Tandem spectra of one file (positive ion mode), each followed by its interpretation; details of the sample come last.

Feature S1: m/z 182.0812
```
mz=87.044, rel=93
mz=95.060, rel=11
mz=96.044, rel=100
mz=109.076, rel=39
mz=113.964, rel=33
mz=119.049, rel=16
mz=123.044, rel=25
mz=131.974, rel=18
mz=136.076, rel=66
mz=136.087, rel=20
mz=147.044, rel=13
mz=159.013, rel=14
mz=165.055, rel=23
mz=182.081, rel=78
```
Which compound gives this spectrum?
Composition C9H12NO3+; not identified further. RT 0.3 min.
Annotated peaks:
  87.044 = C4H7O2+ (C5H5NO lost)
  96.044 = C5H6NO+ (C4H6O2 lost)
  119.049 = C8H7O+ (CH5NO2 lost)
  123.044 = C7H7O2+ (C2H5NO lost)
  136.076 = C8H10NO+ (CH2O2 lost)
  147.044 = C9H7O2+ (H2O + NH3 lost)
  165.055 = C9H9O3+ (NH3 lost)
  182.081 = C9H12NO3+ (precursor)
Chance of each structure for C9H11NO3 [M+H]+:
  6% 4-(4-oxo-1-pyridinyl)butanoic acid, O=C(O)CCCn1ccc(=O)cc1
  4% 4-(2-oxo-1-pyridinyl)butanoic acid, O=C(O)CCCn1ccccc1=O
  4% O=C([O-])CCC[n+]1cccc(O)c1 (in silico)
  86% none of these

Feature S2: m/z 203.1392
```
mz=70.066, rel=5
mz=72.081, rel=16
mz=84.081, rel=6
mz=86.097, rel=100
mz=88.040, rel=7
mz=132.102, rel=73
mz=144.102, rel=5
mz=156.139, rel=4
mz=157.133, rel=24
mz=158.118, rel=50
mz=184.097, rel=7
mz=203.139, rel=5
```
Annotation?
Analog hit: Gly-Ile | CCC(C)C(NC(=O)CN)C(=O)O | [M+H]+ | delta +14.0157 | +CH2. 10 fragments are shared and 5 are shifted. Likely C9H18N2O3, observed as [M+H]+. Treat the relationship as a lead only. RT 0.5 min.
Annotated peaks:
  70.066 = C4H8N+
  72.081 = C4H10N+
  84.081 = C5H10N+
  86.097 = C5H12N+
  88.040 = C3H6NO2+
  132.102 = C6H14NO2+ (C3H5NO lost)
  144.102 = C7H14NO2+ (C2H5NO lost)
  157.133 = C8H17N2O+ (CH2O2 lost)
  158.118 = C8H16NO2+ (CH3NO lost)
  203.139 = C9H19N2O3+ (precursor)

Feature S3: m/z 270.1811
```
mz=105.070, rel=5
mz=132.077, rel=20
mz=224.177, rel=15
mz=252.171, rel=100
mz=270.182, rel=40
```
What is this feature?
Likely formula C13H23N3O3 ([M+H]+, ion C13H24N3O3+). RT 3.0 min.
Annotated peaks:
  105.070 = C8H9+
  132.077 = C4H10N3O2+
  224.177 = C12H22N3O+ (CH2O2 lost)
  252.171 = C13H22N3O2+ (H2O lost)
  270.182 = C13H24N3O3+ (precursor)

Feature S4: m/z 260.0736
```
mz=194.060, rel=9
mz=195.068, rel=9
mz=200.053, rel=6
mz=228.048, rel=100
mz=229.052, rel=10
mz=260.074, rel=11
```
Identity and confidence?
Likely formula C14H13NO2S ([M+H]+, ion C14H14NO2S+). RT 5.5 min.
Annotated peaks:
  194.060 = C13H8NO+ (CH6OS lost)
  200.053 = C12H10NS+ (C2H4O2 lost)
  228.048 = C13H10NOS+ (CH4O lost)
  260.074 = C14H14NO2S+ (precursor)
Chance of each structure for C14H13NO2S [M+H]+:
  12% COC(=O)C1=CSC(C)c2c1[nH]c1ccccc21
  88% none of these

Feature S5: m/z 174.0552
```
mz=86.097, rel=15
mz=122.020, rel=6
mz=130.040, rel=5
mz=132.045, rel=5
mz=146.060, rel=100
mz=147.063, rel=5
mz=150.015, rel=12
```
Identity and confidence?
Composition C10H8NO2+; not identified further. RT 2.3 min.
Annotated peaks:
  132.045 = C8H6NO+ (C2H2O lost)
  146.060 = C9H8NO+ (CO lost)
Chance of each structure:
  9% N-Phenylmaleimide, O=C1C=CC(=O)N1c1ccccc1 as [M+H]+
  6% (2-oxo-2,3-dihydro-1H-indol-3-yl)acetic acid, O=C(O)CC1C(O)=Nc2ccccc21 as [M+H-H2O]+
  85% none of these

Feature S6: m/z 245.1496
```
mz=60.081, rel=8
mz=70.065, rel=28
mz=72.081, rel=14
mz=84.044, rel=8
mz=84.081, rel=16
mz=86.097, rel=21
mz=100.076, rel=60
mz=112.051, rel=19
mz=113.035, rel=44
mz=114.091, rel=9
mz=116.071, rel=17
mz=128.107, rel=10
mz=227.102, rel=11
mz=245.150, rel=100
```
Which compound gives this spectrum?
Composition C11H21N2O4+; not identified further. RT 0.3 min.
Annotated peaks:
  60.081 = C3H10N+
  70.065 = C4H8N+
  72.081 = C4H10N+
  84.044 = C4H6NO+
  84.081 = C5H10N+
  86.097 = C5H12N+
  100.076 = C5H10NO+
  113.035 = C4H5N2O2+
  114.091 = C6H12NO+
  116.071 = C5H10NO2+
  128.107 = C7H14NO+
  245.150 = C11H21N2O4+ (precursor)

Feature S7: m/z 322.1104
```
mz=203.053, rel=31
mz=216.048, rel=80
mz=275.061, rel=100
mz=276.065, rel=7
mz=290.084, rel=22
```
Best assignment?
Best formula C16H19NO4S as [M+H]+; not identified further. RT 4.9 min.
Annotated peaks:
  203.053 = C12H11OS+
  216.048 = C12H10NOS+
  275.061 = C14H13NO3S+•
  290.084 = C15H16NO3S+ (CH4O lost)

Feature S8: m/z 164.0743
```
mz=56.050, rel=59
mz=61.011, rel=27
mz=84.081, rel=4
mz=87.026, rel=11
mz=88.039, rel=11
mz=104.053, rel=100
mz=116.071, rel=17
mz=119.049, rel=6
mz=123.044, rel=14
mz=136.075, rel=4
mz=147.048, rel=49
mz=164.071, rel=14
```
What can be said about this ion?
Level 2: Methionine methyl ester | C6H13NO2S | [M+H]+ | COC(=O)C(N)CCSC Isomers are not excluded. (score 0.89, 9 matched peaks). RT 0.4 min.
Annotated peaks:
  56.050 = C3H6N+
  61.011 = C2H5S+
  87.026 = C4H7S+ (C2H7NO2 lost)
  88.039 = C3H6NO2+ (C3H8S lost)
  104.053 = C4H10NS+ (C2H4O2 lost)
  116.071 = C5H10NO2+ (CH4S lost)
  147.048 = C6H11O2S+ (NH3 lost)

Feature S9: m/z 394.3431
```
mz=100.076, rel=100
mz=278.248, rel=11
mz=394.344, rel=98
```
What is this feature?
Likely formula C23H43N3O2 ([M+H]+, ion C23H44N3O2+). RT 4.9 min.
Annotated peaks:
  100.076 = C5H10NO+
  278.248 = C18H32NO+
  394.344 = C23H44N3O2+ (precursor)
Chance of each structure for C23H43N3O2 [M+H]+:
  15% CCCCCC=CCC=CCCCC(=O)NCCCCNCCCNC(C)=O (in silico)
  85% none of these

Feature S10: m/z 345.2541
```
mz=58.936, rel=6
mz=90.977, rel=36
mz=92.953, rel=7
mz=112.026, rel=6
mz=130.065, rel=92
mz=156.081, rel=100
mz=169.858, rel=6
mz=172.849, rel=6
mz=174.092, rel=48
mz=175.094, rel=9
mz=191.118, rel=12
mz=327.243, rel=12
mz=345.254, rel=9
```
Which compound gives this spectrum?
Likely formula C21H32N2O2 ([M+H]+, ion C21H33N2O2+). RT 5.9 min.
Annotated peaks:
  130.065 = C9H8N+
  156.081 = C11H10N+
  174.092 = C11H12NO+
  191.118 = C11H15N2O+
  327.243 = C21H31N2O+ (H2O lost)
  345.254 = C21H33N2O2+ (precursor)
Chance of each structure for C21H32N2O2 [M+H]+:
  21% CCCCCCCCCC(=O)NC(CO)Cc1c[nH]c2ccccc12 (in silico)
  79% none of these

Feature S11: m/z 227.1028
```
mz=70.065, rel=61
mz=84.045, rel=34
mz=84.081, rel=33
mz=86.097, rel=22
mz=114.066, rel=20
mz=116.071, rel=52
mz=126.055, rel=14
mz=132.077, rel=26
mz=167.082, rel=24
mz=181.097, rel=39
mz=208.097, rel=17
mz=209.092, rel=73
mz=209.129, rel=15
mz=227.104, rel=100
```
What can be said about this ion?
Composition C10H15N2O4+; not identified further. RT 0.5 min.
Annotated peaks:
  70.065 = C4H8N+
  84.045 = C4H6NO+
  84.081 = C5H10N+
  86.097 = C5H12N+
  116.071 = C5H10NO2+
  126.055 = C6H8NO2+
  167.082 = C8H11N2O2+ (C2H4O2 lost)
  181.097 = C9H13N2O2+ (CH2O2 lost)
  209.092 = C10H13N2O3+ (H2O lost)
  227.104 = C10H15N2O4+ (precursor)

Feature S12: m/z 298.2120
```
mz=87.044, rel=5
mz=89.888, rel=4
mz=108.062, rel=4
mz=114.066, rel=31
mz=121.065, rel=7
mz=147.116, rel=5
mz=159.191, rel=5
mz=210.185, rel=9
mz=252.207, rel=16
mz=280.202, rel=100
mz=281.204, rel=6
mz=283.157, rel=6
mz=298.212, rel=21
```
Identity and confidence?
Best formula C15H27N3O3 as [M+H]+; not identified further. RT 3.7 min.
Annotated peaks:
  87.044 = C4H7O2+
  114.066 = C4H8N3O+
  121.065 = C8H9O+
  147.116 = C11H15+
  210.185 = C13H24NO+ (C2H4N2O2 lost)
  252.207 = C14H26N3O+ (CH2O2 lost)
  280.202 = C15H26N3O2+ (H2O lost)
  298.212 = C15H28N3O3+ (precursor)

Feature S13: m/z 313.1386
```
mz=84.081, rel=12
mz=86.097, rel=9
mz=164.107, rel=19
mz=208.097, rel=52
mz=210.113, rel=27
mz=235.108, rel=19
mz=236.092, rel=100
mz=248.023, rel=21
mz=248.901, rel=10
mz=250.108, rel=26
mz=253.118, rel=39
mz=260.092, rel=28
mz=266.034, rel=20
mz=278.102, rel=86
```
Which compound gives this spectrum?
Composition C14H21N2O6+; not identified further. RT 2.3 min.
Annotated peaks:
  84.081 = C5H10N+
  86.097 = C5H12N+
  164.107 = C10H14NO+
  208.097 = C11H14NO3+
  210.113 = C11H16NO3+
  235.108 = C12H15N2O3+ (C2H6O3 lost)
  236.092 = C12H14NO4+ (C2H7NO2 lost)
  250.108 = C13H16NO4+ (CH5NO2 lost)
  253.118 = C12H17N2O4+ (C2H4O2 lost)
  260.092 = C14H14NO4+ (2 H2O + NH3 lost)
  278.102 = C14H16NO5+ (H2O + NH3 lost)

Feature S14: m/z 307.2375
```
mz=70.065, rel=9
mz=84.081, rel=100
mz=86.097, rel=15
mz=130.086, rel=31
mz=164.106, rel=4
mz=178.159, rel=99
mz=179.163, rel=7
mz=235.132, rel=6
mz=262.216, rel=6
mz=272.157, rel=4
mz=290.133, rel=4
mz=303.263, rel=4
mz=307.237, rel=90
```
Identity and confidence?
Composition C18H31N2O2+; not identified further. RT 2.5 min.
Annotated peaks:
  70.065 = C4H8N+
  84.081 = C5H10N+
  86.097 = C5H12N+
  130.086 = C6H12NO2+
  178.159 = C12H20N+
  262.216 = C17H28NO+ (CH3NO lost)
  307.237 = C18H31N2O2+ (precursor)

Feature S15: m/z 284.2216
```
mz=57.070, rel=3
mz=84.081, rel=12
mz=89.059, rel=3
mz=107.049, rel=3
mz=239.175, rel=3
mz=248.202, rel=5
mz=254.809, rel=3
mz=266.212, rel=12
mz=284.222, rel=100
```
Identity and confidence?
Composition C16H30NO3+; not identified further. RT 3.1 min.
Annotated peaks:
  57.070 = C4H9+
  84.081 = C5H10N+
  107.049 = C7H7O+
  248.202 = C16H26NO+ (2 H2O lost)
  266.212 = C16H28NO2+ (H2O lost)
  284.222 = C16H30NO3+ (precursor)

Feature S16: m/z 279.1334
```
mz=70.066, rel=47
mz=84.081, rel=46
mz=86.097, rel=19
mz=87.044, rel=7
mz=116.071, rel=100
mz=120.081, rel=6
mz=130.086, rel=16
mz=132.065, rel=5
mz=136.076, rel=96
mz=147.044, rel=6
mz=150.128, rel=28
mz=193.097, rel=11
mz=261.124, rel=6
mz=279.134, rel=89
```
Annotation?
Likely formula C14H18N2O4 ([M+H]+, ion C14H19N2O4+). RT 0.6 min.
Annotated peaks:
  70.066 = C4H8N+
  84.081 = C5H10N+
  86.097 = C5H12N+
  87.044 = C4H7O2+
  116.071 = C5H10NO2+
  120.081 = C8H10N+
  130.086 = C6H12NO2+
  132.065 = C5H10NO3+
  136.076 = C8H10NO+
  147.044 = C9H7O2+
  150.128 = C10H16N+
  193.097 = C10H13N2O2+ (C4H6O2 lost)
  261.124 = C14H17N2O3+ (H2O lost)
  279.134 = C14H19N2O4+ (precursor)
Chance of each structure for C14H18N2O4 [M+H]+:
  10% tyrosyl-proline, NC(Cc1ccc(O)cc1)C(=O)N1CCCC1C(=O)O
  90% none of these

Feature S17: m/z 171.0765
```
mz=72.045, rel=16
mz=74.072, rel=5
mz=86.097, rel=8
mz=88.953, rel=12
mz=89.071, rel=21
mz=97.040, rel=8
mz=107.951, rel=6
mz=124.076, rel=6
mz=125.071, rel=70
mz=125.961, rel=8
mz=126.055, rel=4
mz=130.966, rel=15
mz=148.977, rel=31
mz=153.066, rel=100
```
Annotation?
Likely formula C7H10N2O3 ([M+H]+, ion C7H11N2O3+). RT 0.5 min.
Annotated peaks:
  72.045 = C3H6NO+ (C4H5NO2 lost)
  89.071 = C3H9N2O+ (C4H2O2 lost)
  97.040 = C4H5N2O+ (C3H6O2 lost)
  125.071 = C6H9N2O+ (CH2O2 lost)
  126.055 = C6H8NO2+ (CH3NO lost)
  153.066 = C7H9N2O2+ (H2O lost)
Chance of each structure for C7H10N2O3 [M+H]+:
  22% 4-(2-oxo-1H-imidazol-3-yl)butanoic acid, O=C(O)CCCn1cc[nH]c1=O
  78% none of these

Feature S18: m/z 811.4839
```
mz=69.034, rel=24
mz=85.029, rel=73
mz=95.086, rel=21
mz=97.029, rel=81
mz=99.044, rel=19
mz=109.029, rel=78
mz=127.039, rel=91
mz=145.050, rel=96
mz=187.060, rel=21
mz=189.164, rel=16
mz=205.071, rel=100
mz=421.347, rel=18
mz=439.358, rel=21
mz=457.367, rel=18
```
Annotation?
Likely formula C43H70O14 ([M+H]+, ion C43H71O14+). RT 5.1 min.
Annotated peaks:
  69.034 = C4H5O+
  85.029 = C4H5O2+
  95.086 = C7H11+
  97.029 = C5H5O2+
  99.044 = C5H7O2+
  109.029 = C6H5O2+
  127.039 = C6H7O3+
  145.050 = C6H9O4+
  187.060 = C8H11O5+
  189.164 = C14H21+
  205.071 = C8H13O6+
  421.347 = C30H45O+
  439.358 = C30H47O2+
  457.367 = C30H49O3+

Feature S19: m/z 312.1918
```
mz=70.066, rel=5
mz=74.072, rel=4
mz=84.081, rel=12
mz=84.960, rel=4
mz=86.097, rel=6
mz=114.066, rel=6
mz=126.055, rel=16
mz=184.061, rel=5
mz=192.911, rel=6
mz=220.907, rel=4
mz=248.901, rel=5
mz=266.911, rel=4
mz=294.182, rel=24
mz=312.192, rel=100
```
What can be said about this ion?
Ion formula probably C15H26N3O4+. RT 2.6 min.
Annotated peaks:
  70.066 = C4H8N+
  84.081 = C5H10N+
  86.097 = C5H12N+
  114.066 = C4H8N3O+
  126.055 = C6H8NO2+
  184.061 = C8H10NO4+
  294.182 = C15H24N3O3+ (H2O lost)
  312.192 = C15H26N3O4+ (precursor)

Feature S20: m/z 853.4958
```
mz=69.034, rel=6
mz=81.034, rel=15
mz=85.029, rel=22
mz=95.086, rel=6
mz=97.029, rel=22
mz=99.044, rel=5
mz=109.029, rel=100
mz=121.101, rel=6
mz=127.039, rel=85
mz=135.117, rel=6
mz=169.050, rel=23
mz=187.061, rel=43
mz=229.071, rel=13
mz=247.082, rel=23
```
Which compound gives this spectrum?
Composition C45H73O15+; not identified further. Likely class: Steroids and steroid derivatives. RT 5.5 min.
Annotated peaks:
  69.034 = C4H5O+
  81.034 = C5H5O+
  85.029 = C4H5O2+
  95.086 = C7H11+
  97.029 = C5H5O2+
  99.044 = C5H7O2+
  109.029 = C6H5O2+
  121.101 = C9H13+
  127.039 = C6H7O3+
  135.117 = C10H15+
  169.050 = C8H9O4+
  187.061 = C8H11O5+
  229.071 = C10H13O6+
  247.082 = C10H15O7+

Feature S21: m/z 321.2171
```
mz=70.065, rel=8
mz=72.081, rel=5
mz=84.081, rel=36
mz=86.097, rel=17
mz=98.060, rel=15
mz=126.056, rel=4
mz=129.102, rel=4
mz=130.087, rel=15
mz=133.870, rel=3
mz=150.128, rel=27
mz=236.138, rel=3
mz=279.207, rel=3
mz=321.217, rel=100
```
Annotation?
Ion formula probably C18H29N2O3+. RT 2.3 min.
Annotated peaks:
  70.065 = C4H8N+
  72.081 = C4H10N+
  84.081 = C5H10N+
  86.097 = C5H12N+
  98.060 = C5H8NO+
  126.056 = C6H8NO2+
  129.102 = C6H13N2O+
  130.087 = C6H12NO2+
  150.128 = C10H16N+
  279.207 = C16H27N2O2+ (C2H2O lost)
  321.217 = C18H29N2O3+ (precursor)

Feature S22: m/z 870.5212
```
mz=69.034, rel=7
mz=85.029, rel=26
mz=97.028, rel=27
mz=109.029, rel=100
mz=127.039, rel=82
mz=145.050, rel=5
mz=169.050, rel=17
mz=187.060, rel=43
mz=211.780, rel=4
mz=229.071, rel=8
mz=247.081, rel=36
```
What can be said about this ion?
Likely formula C45H72O15 ([M+NH4]+, ion C45H76NO15+). RT 5.5 min.
Annotated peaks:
  69.034 = C4H5O+
  85.029 = C4H5O2+
  97.028 = C5H5O2+
  109.029 = C6H5O2+
  127.039 = C6H7O3+
  145.050 = C6H9O4+
  169.050 = C8H9O4+
  187.060 = C8H11O5+
  229.071 = C10H13O6+
  247.081 = C10H15O7+

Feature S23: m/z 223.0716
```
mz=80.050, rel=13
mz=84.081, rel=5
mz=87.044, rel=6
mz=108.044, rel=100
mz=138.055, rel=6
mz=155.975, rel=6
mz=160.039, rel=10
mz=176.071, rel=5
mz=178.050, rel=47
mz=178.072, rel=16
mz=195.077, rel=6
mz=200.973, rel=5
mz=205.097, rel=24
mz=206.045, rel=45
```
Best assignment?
Likely formula C10H10N2O4 ([M+H]+, ion C10H11N2O4+). RT 0.4 min.
Annotated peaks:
  80.050 = C5H6N+
  87.044 = C4H7O2+
  108.044 = C6H6NO+
  138.055 = C7H8NO2+ (C3H3NO2 lost)
  160.039 = C9H6NO2+ (CH5NO2 lost)
  178.050 = C9H8NO3+ (CH3NO lost)
  195.077 = C9H11N2O3+ (CO lost)
  206.045 = C10H8NO4+ (NH3 lost)

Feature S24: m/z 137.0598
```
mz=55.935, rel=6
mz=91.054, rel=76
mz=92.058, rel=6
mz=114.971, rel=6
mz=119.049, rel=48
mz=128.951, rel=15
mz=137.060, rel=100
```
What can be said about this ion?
Composition C8H9O2+; not identified further. May be an in-source fragment. RT 2.5 min.
Annotated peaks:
  91.054 = C7H7+ (CH2O2 lost)
  119.049 = C8H7O+ (H2O lost)
  137.060 = C8H9O2+ (precursor)

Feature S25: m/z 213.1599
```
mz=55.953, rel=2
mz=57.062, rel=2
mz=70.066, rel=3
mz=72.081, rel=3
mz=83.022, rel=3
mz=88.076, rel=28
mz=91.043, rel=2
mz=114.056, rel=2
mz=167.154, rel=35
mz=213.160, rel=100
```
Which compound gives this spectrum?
Composition C11H21N2O2+; not identified further. RT 2.2 min.
Annotated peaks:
  70.066 = C4H8N+
  72.081 = C4H10N+
  88.076 = C4H10NO+
  114.056 = C5H8NO2+ (C6H13N lost)
  167.154 = C10H19N2+ (CH2O2 lost)
  213.160 = C11H21N2O2+ (precursor)

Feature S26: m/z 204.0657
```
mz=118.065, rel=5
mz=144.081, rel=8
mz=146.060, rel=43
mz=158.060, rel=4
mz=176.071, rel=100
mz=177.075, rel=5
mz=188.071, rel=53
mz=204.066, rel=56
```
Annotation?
Composition C11H10NO3+; not identified further. This ion alone may not settle the call. RT 0.9 min.
Annotated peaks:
  118.065 = C8H8N+ (C3H2O3 lost)
  146.060 = C9H8NO+ (C2H2O2 lost)
  158.060 = C10H8NO+ (CH2O2 lost)
  176.071 = C10H10NO2+ (CO lost)
  204.066 = C11H10NO3+ (precursor)

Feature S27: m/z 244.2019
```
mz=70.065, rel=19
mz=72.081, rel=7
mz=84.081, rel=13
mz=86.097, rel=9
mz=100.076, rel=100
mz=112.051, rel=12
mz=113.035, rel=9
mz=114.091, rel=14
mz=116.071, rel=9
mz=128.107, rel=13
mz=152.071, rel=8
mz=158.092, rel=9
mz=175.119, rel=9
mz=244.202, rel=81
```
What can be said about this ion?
Likely formula C12H25N3O2 ([M+H]+, ion C12H26N3O2+). RT 0.4 min.
Annotated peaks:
  70.065 = C4H8N+
  72.081 = C4H10N+
  84.081 = C5H10N+
  86.097 = C5H12N+
  100.076 = C5H10NO+
  112.051 = C4H6N3O+
  113.035 = C4H5N2O2+
  114.091 = C6H12NO+
  116.071 = C5H10NO2+
  128.107 = C7H14NO+
  158.092 = C6H12N3O2+ (C6H14 lost)
  244.202 = C12H26N3O2+ (precursor)
Chance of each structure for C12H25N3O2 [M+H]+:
  6% CCC(=O)NCCCCNCCCNC(C)=O (in silico)
  6% CC(=O)NCCCCCNCCCNC(C)=O (in silico)
  88% none of these

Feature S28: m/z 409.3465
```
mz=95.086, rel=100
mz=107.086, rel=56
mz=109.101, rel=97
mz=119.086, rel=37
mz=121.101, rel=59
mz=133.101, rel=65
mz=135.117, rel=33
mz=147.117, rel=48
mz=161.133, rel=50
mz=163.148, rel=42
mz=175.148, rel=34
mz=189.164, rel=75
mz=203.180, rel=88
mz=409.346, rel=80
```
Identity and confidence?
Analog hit: Beta-Boswellic acid | CC1CCC2(C)CCC3(C)C(=CCC4C5(C)CCC(O)C(C)(C(=O)O)C5CCC43C)C2C1C | [M+H-H2O]+ | delta -30.0106 | -CH2O. 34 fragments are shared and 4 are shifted. Ion formula C29H45O+. The scaffold is a hypothesis. RT 8.2 min.
Annotated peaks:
  95.086 = C7H11+
  107.086 = C8H11+
  109.101 = C8H13+
  119.086 = C9H11+
  121.101 = C9H13+
  133.101 = C10H13+
  135.117 = C10H15+
  147.117 = C11H15+
  161.133 = C12H17+
  163.148 = C12H19+
  175.148 = C13H19+
  189.164 = C14H21+
  203.180 = C15H23+
  409.346 = C29H45O+ (precursor)

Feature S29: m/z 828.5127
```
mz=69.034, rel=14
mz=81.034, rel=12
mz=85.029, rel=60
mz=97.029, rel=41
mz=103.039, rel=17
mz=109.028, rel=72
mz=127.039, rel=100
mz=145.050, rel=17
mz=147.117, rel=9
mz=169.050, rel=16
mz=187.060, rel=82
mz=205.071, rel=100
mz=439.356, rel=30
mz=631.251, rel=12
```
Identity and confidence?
Likely formula C43H70O14 ([M+NH4]+, ion C43H74NO14+). RT 5.1 min.
Annotated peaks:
  69.034 = C4H5O+
  81.034 = C5H5O+
  85.029 = C4H5O2+
  97.029 = C5H5O2+
  103.039 = C4H7O3+
  109.028 = C6H5O2+
  127.039 = C6H7O3+
  145.050 = C6H9O4+
  147.117 = C11H15+
  169.050 = C8H9O4+
  187.060 = C8H11O5+
  205.071 = C8H13O6+
  439.356 = C30H47O2+

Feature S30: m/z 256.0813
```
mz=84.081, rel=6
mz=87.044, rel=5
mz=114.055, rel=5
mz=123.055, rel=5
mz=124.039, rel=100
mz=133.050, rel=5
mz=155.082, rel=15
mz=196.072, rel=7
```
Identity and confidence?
Composition C11H14NO6+; not identified further. RT 0.3 min.
Annotated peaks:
  84.081 = C5H10N+
  87.044 = C4H7O2+
  114.055 = C5H8NO2+
  124.039 = C6H6NO2+
  133.050 = C5H9O4+
Chance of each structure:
  30% ribosylnicotinic acid, O=C([O-])c1ccc[n+](C2OC(CO)C(O)C2O)c1 as [M]+
  4% O=C([O-])c1ccc[n+](C2OCC(O)C(O)C2O)c1 as [M+H]+
  66% none of these

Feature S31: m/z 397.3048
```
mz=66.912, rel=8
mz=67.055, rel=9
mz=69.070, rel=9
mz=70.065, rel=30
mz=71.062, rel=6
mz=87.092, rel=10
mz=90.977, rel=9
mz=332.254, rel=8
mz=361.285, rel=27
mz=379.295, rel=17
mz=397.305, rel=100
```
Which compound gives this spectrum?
Composition C22H41N2O4+; not identified further. RT 4.8 min.
Annotated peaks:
  67.055 = C5H7+
  69.070 = C5H9+
  70.065 = C4H8N+
  87.092 = C4H11N2+
  361.285 = C22H37N2O2+ (2 H2O lost)
  379.295 = C22H39N2O3+ (H2O lost)
  397.305 = C22H41N2O4+ (precursor)

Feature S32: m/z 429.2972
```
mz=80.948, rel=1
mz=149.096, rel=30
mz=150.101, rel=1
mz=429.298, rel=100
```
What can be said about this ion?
Composition C25H42NaO4+; not identified further. This ion alone may not settle the call. RT 6.7 min.
Annotated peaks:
  149.096 = C10H13O+
  429.298 = C25H42NaO4+ (precursor)

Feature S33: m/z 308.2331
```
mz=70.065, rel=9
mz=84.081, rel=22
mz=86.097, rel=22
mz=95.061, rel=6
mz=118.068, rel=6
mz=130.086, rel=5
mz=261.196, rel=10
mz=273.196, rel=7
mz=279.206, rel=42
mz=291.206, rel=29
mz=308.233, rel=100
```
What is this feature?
Ion formula probably C17H30N3O2+. RT 2.6 min.
Annotated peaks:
  70.065 = C4H8N+
  84.081 = C5H10N+
  86.097 = C5H12N+
  95.061 = C5H7N2+
  130.086 = C6H12NO2+
  261.196 = C16H25N2O+ (CH5NO lost)
  273.196 = C17H25N2O+ (H2O + NH3 lost)
  279.206 = C16H27N2O2+ (CH3N lost)
  291.206 = C17H27N2O2+ (NH3 lost)
  308.233 = C17H30N3O2+ (precursor)

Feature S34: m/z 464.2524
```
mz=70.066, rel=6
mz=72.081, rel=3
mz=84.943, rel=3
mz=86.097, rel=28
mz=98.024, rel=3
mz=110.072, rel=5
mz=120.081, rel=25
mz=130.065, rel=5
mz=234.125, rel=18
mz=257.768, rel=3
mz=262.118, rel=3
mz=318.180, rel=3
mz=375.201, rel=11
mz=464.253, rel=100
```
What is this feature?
Likely formula C25H35N3O4 ([M+Na]+, ion C25H35N3NaO4+). This ion alone may not settle the call. RT 2.8 min.
Annotated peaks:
  70.066 = C4H8N+
  72.081 = C4H10N+
  86.097 = C5H12N+
  98.024 = C4H4NO2+
  110.072 = C5H8N3+
  120.081 = C8H10N+
  130.065 = C9H8N+
  464.253 = C25H35N3NaO4+ (precursor)

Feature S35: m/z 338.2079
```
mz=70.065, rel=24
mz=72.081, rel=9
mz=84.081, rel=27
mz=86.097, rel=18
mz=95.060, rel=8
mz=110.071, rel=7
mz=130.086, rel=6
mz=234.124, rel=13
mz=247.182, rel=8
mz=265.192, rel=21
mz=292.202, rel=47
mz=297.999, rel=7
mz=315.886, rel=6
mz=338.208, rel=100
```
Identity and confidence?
Ion formula probably C17H28N3O4+. RT 2.2 min.
Annotated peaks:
  70.065 = C4H8N+
  72.081 = C4H10N+
  84.081 = C5H10N+
  86.097 = C5H12N+
  95.060 = C5H7N2+
  110.071 = C5H8N3+
  130.086 = C6H12NO2+
  234.124 = C12H16N3O2+
  247.182 = C15H23N2O+ (C2H5NO3 lost)
  265.192 = C15H25N2O2+ (C2H3NO2 lost)
  292.202 = C16H26N3O2+ (CH2O2 lost)
  338.208 = C17H28N3O4+ (precursor)
